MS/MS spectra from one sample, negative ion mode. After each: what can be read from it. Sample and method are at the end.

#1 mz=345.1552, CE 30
59.0137 = 1000 <C2H3O2->
97.0657 = 277 <C6H9O->
173.8746 = 154
190.7744 = 156
201.9961 = 161
345.1529 = 260 <C16H25O8- (precursor)>
The ion is C16H25O8-. (p = 0.97). tR 531 s.

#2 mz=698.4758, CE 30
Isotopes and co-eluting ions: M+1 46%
105.0082 = 27
140.0123 = 40 <C2H7NO4P->
241.2169 = 354 <C15H29O2->
241.2409 = 32
251.2028 = 33
253.2156 = 33
265.2183 = 68 <C17H29O2->
267.2303 = 31
277.2173 = 1000 <C18H29O2->
278.2201 = 58
279.2350 = 55
280.2922 = 28
438.2643 = 61
542.1440 = 32
698.4730 = 81 <C38H69NO8P- (precursor)>
Head-group and chain ions give phosphatidylethanolamine: PE 15:0_18:3, C38H70NO8P, [M-H]-. tR 531 s.

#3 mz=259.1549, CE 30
59.0138 = 711 <C2H3O2->
64.0733 = 160
87.0085 = 1000 <C3H3O3->
97.0651 = 156 <C6H9O->
99.0454 = 261 <C5H7O2->
143.0712 = 263 <C7H11O3->
259.1553 = 402 <C13H23O5- (precursor)>
The ion is C13H23O5-. (p = 1.00). tR 531 s.

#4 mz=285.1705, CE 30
59.0139 = 1000 <C2H3O2->
87.0086 = 448 <C3H3O3->
125.1157 = 334
179.1458 = 349
267.1985 = 380
285.1725 = 491 <C15H25O5- (precursor)>
The ion is C15H25O5-. (p = 0.93). tR 531 s.

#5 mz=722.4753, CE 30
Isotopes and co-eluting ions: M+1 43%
140.0138 = 206
176.9849 = 145
241.2192 = 849
259.1591 = 167
301.2178 = 1000 <C20H29O2->
303.2340 = 300 <C20H31O2->
602.2640 = 167
Tentative composition C40H69NO8P-. tR 531 s.

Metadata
Source: Caenorhabditis elegans
Instrument: Thermo Orbitrap ID-X Tribrid
Preparation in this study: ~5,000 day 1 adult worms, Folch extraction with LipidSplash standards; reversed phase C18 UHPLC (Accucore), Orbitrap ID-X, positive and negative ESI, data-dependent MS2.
This injection: method: negative mode lipidomics, C18; material: whole worms (day 1 adults); medium: NGM plates with OP50, 51 mM NaCl; time: day 1 adult; genotype: wild type
Project: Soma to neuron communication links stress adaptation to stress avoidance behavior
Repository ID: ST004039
